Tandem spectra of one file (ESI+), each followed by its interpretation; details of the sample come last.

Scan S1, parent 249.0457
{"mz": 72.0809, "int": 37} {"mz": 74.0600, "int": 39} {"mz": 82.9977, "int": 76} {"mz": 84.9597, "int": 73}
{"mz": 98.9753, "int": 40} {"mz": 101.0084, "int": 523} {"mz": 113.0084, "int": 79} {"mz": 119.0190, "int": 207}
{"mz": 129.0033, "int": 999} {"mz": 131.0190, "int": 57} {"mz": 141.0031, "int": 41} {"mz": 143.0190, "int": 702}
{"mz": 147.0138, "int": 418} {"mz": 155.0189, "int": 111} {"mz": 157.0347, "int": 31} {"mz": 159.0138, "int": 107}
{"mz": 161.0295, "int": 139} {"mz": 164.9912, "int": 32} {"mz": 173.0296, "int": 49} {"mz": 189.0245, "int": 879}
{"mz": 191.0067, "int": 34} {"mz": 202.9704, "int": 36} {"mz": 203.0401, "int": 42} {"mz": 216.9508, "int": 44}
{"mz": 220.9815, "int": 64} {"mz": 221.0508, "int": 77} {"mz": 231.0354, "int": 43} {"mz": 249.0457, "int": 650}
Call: Not annotated. Retention 0.3 min.

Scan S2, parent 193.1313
{"mz": 56.9651, "int": 69} {"mz": 60.0559, "int": 113} {"mz": 67.0543, "int": 70} [C5H7+ (C6H10N2O lost)] {"mz": 69.0700, "int": 153} [C5H9+ (C6H8N2O lost)]
{"mz": 70.0652, "int": 957} [C4H8N+ (C7H9NO lost)] {"mz": 72.0808, "int": 91} [C4H10N+ (C7H7NO lost)] {"mz": 72.9371, "int": 81} {"mz": 84.0808, "int": 147} [C5H10N+ (C6H7NO lost)]
{"mz": 86.0965, "int": 999} [C5H12N+ (C6H5NO lost)] {"mz": 90.9478, "int": 71} {"mz": 91.0542, "int": 109} [C7H7+ (C4H10N2O lost)] {"mz": 105.0699, "int": 70} [C8H9+ (C3H8N2O lost)]
{"mz": 110.0713, "int": 230} {"mz": 116.0705, "int": 106} {"mz": 116.9634, "int": 118} {"mz": 133.1014, "int": 100} [C10H13+ (CH4N2O lost)]
{"mz": 136.0760, "int": 164} [C8H10NO+ (C3H7N lost)] {"mz": 142.0352, "int": 132} {"mz": 146.0602, "int": 200} {"mz": 147.0643, "int": 70}
{"mz": 147.1015, "int": 66} {"mz": 148.9895, "int": 70} {"mz": 156.0766, "int": 66} {"mz": 158.0925, "int": 75}
{"mz": 164.9845, "int": 472} {"mz": 170.0298, "int": 142} {"mz": 175.1192, "int": 481} {"mz": 193.1340, "int": 717} [C11H17N2O+ (precursor)]
Call: The ion is C11H17N2O+. Estimated probability 0.92. Retention 0.6 min.

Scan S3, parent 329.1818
{"mz": 55.0546, "int": 79} [C4H7+] {"mz": 56.0499, "int": 59} [C3H6N+] {"mz": 70.0652, "int": 999} [C4H8N+] {"mz": 72.0809, "int": 715} [C4H10N+]
{"mz": 74.0601, "int": 77} [C3H8NO+] {"mz": 84.0445, "int": 51} [C4H6NO+] {"mz": 84.0809, "int": 141} [C5H10N+] {"mz": 86.0965, "int": 140} [C5H12N+]
{"mz": 87.0553, "int": 92} [C3H7N2O+] {"mz": 110.0713, "int": 318} [C5H8N3+] {"mz": 116.0706, "int": 310} [C5H10NO2+] {"mz": 120.0657, "int": 59} [C4H10NO3+]
{"mz": 125.0710, "int": 92} [C6H9N2O+] {"mz": 127.0866, "int": 100} [C6H11N2O+] {"mz": 156.0768, "int": 67} [C6H10N3O2+ (C8H15NO3 lost)] {"mz": 169.0975, "int": 88} [C8H13N2O2+ (C6H12N2O3 lost)]
{"mz": 195.0767, "int": 67} [C9H11N2O3+ (C5H14N2O2 lost)] {"mz": 196.0605, "int": 200} [C9H10NO4+ (C5H15N3O lost)] {"mz": 197.0918, "int": 72} [C9H13N2O3+ (C5H12N2O2 lost)] {"mz": 212.1034, "int": 59} [C9H14N3O3+ (C5H11NO2 lost)]
{"mz": 214.1187, "int": 285} [C9H16N3O3+ (C5H9NO2 lost)] {"mz": 215.1393, "int": 157} [C10H19N2O3+ (C4H6N2O2 lost)] {"mz": 225.1232, "int": 161} [C11H17N2O3+ (C3H8N2O2 lost)] {"mz": 230.1132, "int": 44} [C9H16N3O4+ (C5H9NO lost)]
{"mz": 253.1178, "int": 63} [C12H17N2O4+ (C2H8N2O lost)] {"mz": 295.1288, "int": 192} {"mz": 312.1560, "int": 145} [C14H22N3O5+ (NH3 lost)] {"mz": 329.1852, "int": 181} [C14H25N4O5+ (precursor)]
Call: The ion is C14H25N4O5+. Estimated probability 1.00. Retention 0.7 min.

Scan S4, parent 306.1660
{"mz": 56.0498, "int": 102} [C3H6N+] {"mz": 60.0447, "int": 942} [C2H6NO+] {"mz": 70.0652, "int": 357} [C4H8N+] {"mz": 72.0808, "int": 387} [C4H10N+]
{"mz": 74.0600, "int": 202} [C3H8NO+] {"mz": 84.0444, "int": 322} [C4H6NO+] {"mz": 84.0809, "int": 333} [C5H10N+] {"mz": 86.0964, "int": 999} [C5H12N+]
{"mz": 102.0550, "int": 517} [C4H8NO2+] {"mz": 110.0713, "int": 429} [C5H8N3+ (C7H16O6 lost)] {"mz": 116.0706, "int": 147} [C5H10NO2+ (C7H14N2O4 lost)] {"mz": 129.0659, "int": 306} [C5H9N2O2+ (C7H15NO4 lost)]
{"mz": 129.1019, "int": 102} [C6H13N2O+ (C6H11NO5 lost)] {"mz": 130.0651, "int": 132} [C9H8N+ (C3H16N2O6 lost)] {"mz": 130.0860, "int": 75} [C6H12NO2+ (C6H12N2O4 lost)] {"mz": 132.0810, "int": 160} [C9H10N+ (C3H14N2O6 lost)]
{"mz": 132.1019, "int": 566} [C6H14NO2+ (C6H10N2O4 lost)] {"mz": 147.0764, "int": 618} [C5H11N2O3+ (C7H13NO3 lost)] {"mz": 156.0763, "int": 73} [C6H10N3O2+ (C6H14O4 lost)] {"mz": 159.0917, "int": 282} [C10H11N2+ (C2H13NO6 lost)]
{"mz": 173.1284, "int": 180} [C8H17N2O2+ (C4H7NO4 lost)] {"mz": 174.0389, "int": 87} [C6H8NO5+ (C6H16N2O lost)] {"mz": 175.0715, "int": 861} [C6H11N2O4+ (C6H13NO2 lost)] {"mz": 183.1128, "int": 85} [C9H15N2O2+ (C3H9NO4 lost)]
{"mz": 201.1225, "int": 85} [C9H17N2O3+ (C3H7NO3 lost)] {"mz": 219.1342, "int": 292} [C9H19N2O4+ (C3H5NO2 lost)] {"mz": 288.1563, "int": 156} [C12H22N3O5+ (H2O lost)] {"mz": 289.1184, "int": 171}
Call: Likely formula C12H23N3O6 ([M+H]+, ion C12H24N3O6+). Class: Polypeptides. Estimated probability 0.95. Retention 0.8 min.
Structure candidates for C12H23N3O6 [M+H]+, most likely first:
- Ser-Ser-Leu, CC(C)CC(NC(=O)C(CO)NC(=O)C(N)CO)C(=O)O (49%)
- Ser-Ser-Ile, CCC(C)C(NC(=O)C(CO)NC(=O)C(N)CO)C(=O)O (10%)
- other (41%)

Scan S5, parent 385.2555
{"mz": 60.0558, "int": 47} {"mz": 70.0652, "int": 999} [C4H8N+] {"mz": 72.0809, "int": 76} [C4H10N+] {"mz": 81.0700, "int": 39}
{"mz": 84.0443, "int": 48} [C4H6NO+] {"mz": 84.0809, "int": 124} [C5H10N+] {"mz": 86.0964, "int": 228} [C5H12N+] {"mz": 95.0854, "int": 39}
{"mz": 97.0650, "int": 71} [C6H9O+] {"mz": 98.0602, "int": 64} [C5H8NO+] {"mz": 109.0650, "int": 69} [C7H9O+] {"mz": 110.0714, "int": 303} [C5H8N3+]
{"mz": 111.0747, "int": 46} {"mz": 112.0505, "int": 44} [C4H6N3O+] {"mz": 112.0871, "int": 123} [C5H10N3+] {"mz": 116.0705, "int": 69} [C5H10NO2+]
{"mz": 120.0809, "int": 47} [C8H10N+] {"mz": 130.0863, "int": 38} {"mz": 140.0816, "int": 42} [C6H10N3O+] {"mz": 156.0768, "int": 37}
{"mz": 157.1083, "int": 55} [C6H13N4O+] {"mz": 175.1194, "int": 117} [C6H15N4O2+] {"mz": 229.1553, "int": 79} [C11H21N2O3+ (C6H12N4O lost)] {"mz": 254.1618, "int": 50} [C11H20N5O2+ (C6H13NO2 lost)]
{"mz": 255.1439, "int": 55} {"mz": 272.1719, "int": 43} [C11H22N5O3+ (C6H11NO lost)] {"mz": 367.2453, "int": 46} [C17H31N6O3+ (H2O lost)] {"mz": 385.2558, "int": 788} [C17H33N6O4+ (precursor)]
Call: Likely formula C17H32N6O4 ([M+H]+, ion C17H33N6O4+). Class: Polypeptides. Estimated probability 0.95. Retention 0.9 min.
Structure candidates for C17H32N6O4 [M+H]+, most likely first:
- leucylprolylarginine, CC(C)CC(N)C(=O)N1CCCC1C(=O)NC(CCCN=C(N)N)C(=O)O (18%)
- Ile-Pro-Arg, CCC(C)C(N)C(=O)N1CCCC1C(=O)NC(CCCN=C(N)N)C(=O)O (12%)
- other (70%)

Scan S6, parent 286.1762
{"mz": 70.0652, "int": 999} [C4H8N+] {"mz": 72.0808, "int": 166} [C4H10N+] {"mz": 84.0808, "int": 56} [C5H10N+] {"mz": 86.0964, "int": 100}
{"mz": 110.0713, "int": 51} {"mz": 116.0706, "int": 123} [C5H10NO2+ (C8H14N2O2 lost)] {"mz": 141.1022, "int": 146} [C7H13N2O+ (C6H11NO3 lost)] {"mz": 169.0971, "int": 148} [C8H13N2O2+ (C5H11NO2 lost)]
{"mz": 187.1079, "int": 39} [C8H15N2O3+ (C5H9NO lost)] {"mz": 215.1390, "int": 318} [C10H19N2O3+ (C3H5NO lost)] {"mz": 286.1765, "int": 171} [C13H24N3O4+ (precursor)]
Call: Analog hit: alanylprolyllysine | CC(N)C(=O)N1CCCC1C(=O)NC(CCCCN)C(=O)O | [M+H]+ | delta -29.0265 | -CH3N. Formula C13H23N3O4, [M+H]+. The scaffold is a hypothesis. Retention 0.9 min.

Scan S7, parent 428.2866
{"mz": 70.0652, "int": 999} [C4H8N+] {"mz": 84.0808, "int": 294} [C5H10N+] {"mz": 86.0965, "int": 108} [C5H12N+] {"mz": 110.0714, "int": 44} [C5H8N3+]
{"mz": 129.1022, "int": 416} [C6H13N2O+] {"mz": 146.0603, "int": 63} [C9H8NO+] {"mz": 147.1125, "int": 32} {"mz": 188.0707, "int": 130} [C11H10NO2+]
{"mz": 200.1394, "int": 42} [C9H18N3O2+] {"mz": 205.0972, "int": 54} [C11H13N2O2+] {"mz": 229.1548, "int": 700} [C11H21N2O3+ (C9H17N3O2 lost)] {"mz": 244.1660, "int": 77} [C11H22N3O3+ (C9H16N2O2 lost)]
{"mz": 428.2886, "int": 250} [C20H38N5O5+ (precursor)]
Call: Likely formula C20H37N5O5 ([M+H]+, ion C20H38N5O5+). Estimated probability 0.99. Retention 1.0 min.

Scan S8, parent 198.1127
{"mz": 55.0546, "int": 91} [C4H7+ (C6H9NO3 lost)] {"mz": 56.0498, "int": 112} [C3H6N+ (C7H10O3 lost)] {"mz": 67.0543, "int": 87} [C5H7+ (C5H9NO3 lost)] {"mz": 69.0700, "int": 126} [C5H9+ (C5H7NO3 lost)]
{"mz": 70.0653, "int": 217} [C4H8N+ (C6H8O3 lost)] {"mz": 72.0808, "int": 138} [C4H10N+ (C6H6O3 lost)] {"mz": 82.0652, "int": 78} [C5H8N+ (C5H8O3 lost)] {"mz": 84.0445, "int": 144} [C4H6NO+ (C6H10O2 lost)]
{"mz": 84.0808, "int": 293} [C5H10N+ (C5H6O3 lost)] {"mz": 86.0601, "int": 85} [C4H8NO+ (C6H8O2 lost)] {"mz": 86.0964, "int": 162} [C5H12N+ (C5H4O3 lost)] {"mz": 96.0443, "int": 152} [C5H6NO+ (C5H10O2 lost)]
{"mz": 96.0807, "int": 180} [C6H10N+ (C4H6O3 lost)] {"mz": 110.0713, "int": 207} {"mz": 120.0806, "int": 126} [C8H10N+ (C2H6O3 lost)] {"mz": 124.0393, "int": 292} [C6H6NO2+ (C4H10O lost)]
{"mz": 124.0755, "int": 107} [C7H10NO+ (C3H6O2 lost)] {"mz": 126.0915, "int": 94} [C7H12NO+ (C3H4O2 lost)] {"mz": 144.9776, "int": 135} {"mz": 152.0339, "int": 134}
{"mz": 152.0707, "int": 189} [C8H10NO2+ (C2H6O lost)] {"mz": 152.1065, "int": 176} [C9H14NO+ (CH2O2 lost)] {"mz": 156.9774, "int": 124} {"mz": 170.1174, "int": 105} [C9H16NO2+ (CO lost)]
{"mz": 174.9868, "int": 113} {"mz": 180.0656, "int": 87} {"mz": 180.1007, "int": 198} {"mz": 198.1128, "int": 999} [C10H16NO3+ (precursor)]
Call: Tentative composition C10H16NO3+. Estimated probability 0.54. Retention 1.1 min.

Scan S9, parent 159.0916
{"mz": 55.9347, "int": 103} {"mz": 70.0652, "int": 32} {"mz": 71.0492, "int": 40} {"mz": 72.0808, "int": 30}
{"mz": 72.9371, "int": 32} {"mz": 74.0600, "int": 54} {"mz": 84.0808, "int": 36} {"mz": 86.0600, "int": 26}
{"mz": 86.0964, "int": 37} {"mz": 95.0854, "int": 26} {"mz": 99.0441, "int": 40} {"mz": 113.0597, "int": 33}
{"mz": 115.0542, "int": 88} [C9H7+ (CH4N2 lost)] {"mz": 116.9661, "int": 51} {"mz": 117.0572, "int": 93} [C8H7N+•] {"mz": 128.9507, "int": 76}
{"mz": 130.0651, "int": 202} [C9H8N+ (CH3N lost)] {"mz": 130.9819, "int": 146} {"mz": 132.0808, "int": 828} [C9H10N+ (HCN lost)] {"mz": 135.9455, "int": 37}
{"mz": 142.0651, "int": 159} [C10H8N+ (NH3 lost)] {"mz": 159.0916, "int": 999} [C10H11N2+ (precursor)]
Call: The ion is C10H11N2+. May be an in-source fragment. Estimated probability 1.00. Retention 1.1 min.

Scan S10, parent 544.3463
{"mz": 69.0699, "int": 51} [C5H9+] {"mz": 70.0653, "int": 162} [C4H8N+] {"mz": 72.0808, "int": 726} [C4H10N+] {"mz": 84.0444, "int": 52} [C4H6NO+]
{"mz": 84.0807, "int": 427} [C5H10N+] {"mz": 86.0964, "int": 546} [C5H12N+] {"mz": 87.0553, "int": 67} [C3H7N2O+] {"mz": 98.0238, "int": 49} [C4H4NO2+]
{"mz": 110.0710, "int": 50} [C5H8N3+] {"mz": 124.0761, "int": 30} {"mz": 127.0865, "int": 298} [C6H11N2O+] {"mz": 129.1023, "int": 282} [C6H13N2O+]
{"mz": 130.0863, "int": 205} [C6H12NO2+] {"mz": 141.1023, "int": 350} [C7H13N2O+] {"mz": 147.1129, "int": 189} [C6H15N2O2+] {"mz": 169.0973, "int": 189} [C8H13N2O2+]
{"mz": 182.1291, "int": 59} [C9H16N3O+] {"mz": 183.1132, "int": 78} [C9H15N2O2+] {"mz": 186.1238, "int": 953} [C8H16N3O2+] {"mz": 200.1397, "int": 74} [C9H18N3O2+]
{"mz": 204.1344, "int": 56} [C8H18N3O3+] {"mz": 214.1187, "int": 339} [C9H16N3O3+] {"mz": 218.1501, "int": 267} [C9H20N3O3+] {"mz": 327.2015, "int": 138} [C13H25N7O3+•]
{"mz": 331.2336, "int": 138} [C15H31N4O4+] {"mz": 398.2406, "int": 61} [C18H32N5O5+ (C6H14N2O2 lost)] {"mz": 527.3229, "int": 57} {"mz": 544.3453, "int": 999} [C24H46N7O7+ (precursor)]
Call: Likely formula C24H45N7O7 ([M+H]+, ion C24H46N7O7+). Class: Carboxylic acids and derivatives. Estimated probability 0.98. Retention 1.2 min.
Structure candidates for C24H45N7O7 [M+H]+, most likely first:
- CCC(C)C(NC(=O)C(NC(=O)C(N)CC(N)=O)C(C)C)C(=O)NC(C)C(=O)NC(CCCCN)C(=O)O (in silico) (11%)
- other (89%)

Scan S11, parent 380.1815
{"mz": 56.0498, "int": 56} [C3H6N+] {"mz": 70.0653, "int": 999} [C4H8N+] {"mz": 72.0809, "int": 137} [C4H10N+] {"mz": 74.0600, "int": 93} [C3H8NO+]
{"mz": 84.0444, "int": 105} [C4H6NO+] {"mz": 84.0808, "int": 148} [C5H10N+] {"mz": 86.0965, "int": 162} [C5H12N+] {"mz": 110.0713, "int": 187} [C5H8N3+]
{"mz": 116.0706, "int": 66} [C5H10NO2+] {"mz": 136.0757, "int": 139} [C8H10NO+] {"mz": 171.1130, "int": 72} [C8H15N2O2+] {"mz": 199.1076, "int": 87} [C9H15N2O3+ (C9H11NO3 lost)]
{"mz": 217.1174, "int": 54} {"mz": 259.1076, "int": 31} {"mz": 279.1339, "int": 127} [C14H19N2O4+ (C4H7NO2 lost)] {"mz": 380.1828, "int": 150} [C18H26N3O6+ (precursor)]
Call: Likely formula C18H25N3O6 ([M+H]+, ion C18H26N3O6+). Estimated probability 0.97. Retention 1.4 min.
Structure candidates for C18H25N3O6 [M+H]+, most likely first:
- Tyr-Pro-Thr, CC(O)C(NC(=O)C1CCCN1C(=O)C(N)Cc1ccc(O)cc1)C(=O)O (49%)
- Thr-Pro-Tyr, CC(O)C(N)C(=O)N1CCCC1C(=O)NC(Cc1ccc(O)cc1)C(=O)O (4%)
- other (47%)

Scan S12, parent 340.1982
{"mz": 56.0498, "int": 77} [C3H6N+] {"mz": 60.0447, "int": 47} [C2H6NO+] {"mz": 70.0653, "int": 448} [C4H8N+] {"mz": 72.0809, "int": 109} [C4H10N+]
{"mz": 74.0601, "int": 49} [C3H8NO+] {"mz": 83.0604, "int": 67} [C4H7N2+] {"mz": 84.0444, "int": 160} [C4H6NO+] {"mz": 84.0808, "int": 999} [C5H10N+]
{"mz": 86.0964, "int": 201} [C5H12N+] {"mz": 95.0607, "int": 72} [C5H7N2+] {"mz": 101.0710, "int": 86} [C4H9N2O+] {"mz": 110.0713, "int": 799} [C5H8N3+]
{"mz": 120.0809, "int": 109} [C8H10N+] {"mz": 129.1023, "int": 693} [C6H13N2O+] {"mz": 136.0763, "int": 97} [C8H10NO+] {"mz": 156.0769, "int": 316} [C6H10N3O2+ (C9H16N2O2 lost)]
{"mz": 197.1657, "int": 86} [C11H21N2O+ (C4H5N3O3 lost)] {"mz": 209.1035, "int": 66} [C9H13N4O2+ (C6H13NO2 lost)] {"mz": 227.0641, "int": 54} {"mz": 283.1397, "int": 46} [C12H19N4O4+ (C3H7N lost)]
{"mz": 340.1937, "int": 167}
Call: Likely formula C15H25N5O4 ([M+H]+, ion C15H26N5O4+). Estimated probability 0.95. Retention 1.5 min.
Structure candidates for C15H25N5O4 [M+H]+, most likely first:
- CCC(C)C(NC(=O)C(Cc1cnc[nH]1)NC(=O)C(C)N)C(=O)O (11%)
- other (89%)

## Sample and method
Sample origin: Mus musculus
MS platform: Q Exactive
Preparation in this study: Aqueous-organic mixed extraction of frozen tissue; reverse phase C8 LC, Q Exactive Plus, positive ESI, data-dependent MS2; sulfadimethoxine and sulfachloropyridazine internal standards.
Material: colon contents
Method: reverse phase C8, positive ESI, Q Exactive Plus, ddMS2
Time: 89 days post infection
Treatment: Trypanosoma cruzi infection
Dataset: Mice GIMap Large-Intestine Positive
